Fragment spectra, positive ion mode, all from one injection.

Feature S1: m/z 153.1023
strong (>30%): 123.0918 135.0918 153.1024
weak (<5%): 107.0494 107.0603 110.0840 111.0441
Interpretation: C8H13N2O+; most likely C8H12N2O as [M+H]+. No structure assigned. Observed at 1.1 min.
Structure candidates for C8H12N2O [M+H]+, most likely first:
  2-(3,6-dimethylpyrazin-2-yl)ethanol, Cc1cnc(C)c(CCO)n1, p=0.30
  2-(5,6-dimethylpyrazin-2-yl)ethanol, Cc1ncc(CCO)nc1C, p=0.07
  Cc1cnc(CCO)c(C)n1 (in silico), p=0.06
  something else, p=0.57
Peak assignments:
  123.0918 = C7H11N2+ (loss of CH2O)
  135.0918 = C8H11N2+ (loss of H2O)
  153.1024 = C8H13N2O+ (precursor)

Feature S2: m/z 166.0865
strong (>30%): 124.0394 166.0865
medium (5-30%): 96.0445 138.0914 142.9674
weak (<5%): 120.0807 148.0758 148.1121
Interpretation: C9H12NO2+; most likely C9H11NO2 as [M+H]+. No structure assigned. Observed at 1.1 min.
Peak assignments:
  96.0445 = C5H6NO+ (loss of C4H6O)
  120.0807 = C8H10N+ (loss of CH2O2)
  124.0394 = C6H6NO2+ (loss of C3H6)
  138.0914 = C8H12NO+ (loss of CO)
  148.0758 = C9H10NO+ (loss of H2O)
  166.0865 = C9H12NO2+ (precursor)

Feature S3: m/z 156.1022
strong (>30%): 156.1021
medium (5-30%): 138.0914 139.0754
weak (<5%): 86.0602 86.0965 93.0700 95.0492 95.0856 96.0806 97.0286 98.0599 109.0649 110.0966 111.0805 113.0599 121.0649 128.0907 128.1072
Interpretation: C8H14NO2+; most likely C8H13NO2 as [M+H]+. No structure assigned. Observed at 1.1 min.
Peak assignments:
  86.0602 = C4H8NO+ (loss of C4H6O)
  86.0965 = C5H12N+ (loss of C3H2O2)
  93.0700 = C7H9+ (loss of CH5NO2)
  95.0492 = C6H7O+ (loss of C2H7NO)
  95.0856 = C7H11+ (loss of CH3NO2)
  96.0806 = C6H10N+ (loss of C2H4O2)
  97.0286 = C5H5O2+ (loss of C3H9N)
  98.0599 = C5H8NO+ (loss of C3H6O)
  109.0649 = C7H9O+ (loss of CH5NO)
  110.0966 = C7H12N+ (loss of CH2O2)
  111.0805 = C7H11O+ (loss of CH3NO)
  113.0599 = C6H9O2+ (loss of C2H5N)
  121.0649 = C8H9O+ (loss of H2O + NH3)
  128.1072 = C7H14NO+ (loss of CO)
  138.0914 = C8H12NO+ (loss of H2O)
  139.0754 = C8H11O2+ (loss of NH3)
  156.1021 = C8H14NO2+ (precursor)

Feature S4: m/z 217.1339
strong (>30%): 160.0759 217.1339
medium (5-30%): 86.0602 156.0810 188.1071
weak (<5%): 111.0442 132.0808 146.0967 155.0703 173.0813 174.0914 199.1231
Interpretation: C13H17N2O+; most likely C13H16N2O as [M+H]+. No structure assigned. Observed at 1.1 min.
Peak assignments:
  86.0602 = C4H8NO+
  132.0808 = C9H10N+ (loss of C4H7NO)
  156.0810 = C11H10N+ (loss of C2H7NO)
  160.0759 = C10H10NO+ (loss of C3H7N)
  174.0914 = C11H12NO+ (loss of C2H5N)
  188.1071 = C12H14NO+ (loss of CH3N)
  199.1231 = C13H15N2+ (loss of H2O)
  217.1339 = C13H17N2O+ (precursor)

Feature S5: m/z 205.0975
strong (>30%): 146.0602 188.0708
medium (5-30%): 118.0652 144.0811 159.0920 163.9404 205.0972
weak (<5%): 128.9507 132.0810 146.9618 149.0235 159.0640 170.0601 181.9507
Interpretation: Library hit: Tryptophan; C11H12N2O2; [M+H]+; NC(Cc1c[nH]c2ccccc12)C(=O)O. The isomer O=C(O)CNCc1c[nH]c2ccccc12 fits about as well. Belongs to Indoles and derivatives. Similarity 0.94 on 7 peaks. Observed at 1.2 min.
Peak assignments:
  118.0652 = C8H8N+ (loss of C3H5NO2)
  132.0810 = C9H10N+ (loss of C2H3NO2)
  144.0811 = C10H10N+ (loss of CH3NO2)
  146.0602 = C9H8NO+ (loss of C2H5NO)
  159.0920 = C10H11N2+ (loss of CH2O2)
  170.0601 = C11H8NO+ (loss of H2O + NH3)
  188.0708 = C11H10NO2+ (loss of NH3)
  205.0972 = C11H13N2O2+ (precursor)

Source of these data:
Species: Amycolatopsis
Acquired on: Q-Exactive
Study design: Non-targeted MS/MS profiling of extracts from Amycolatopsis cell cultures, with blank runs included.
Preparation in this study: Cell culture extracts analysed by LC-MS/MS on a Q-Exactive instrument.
This injection: material: cell culture extract; method: Q-Exactive LC-MS/MS
Dataset: Amycolatopsis Extracts
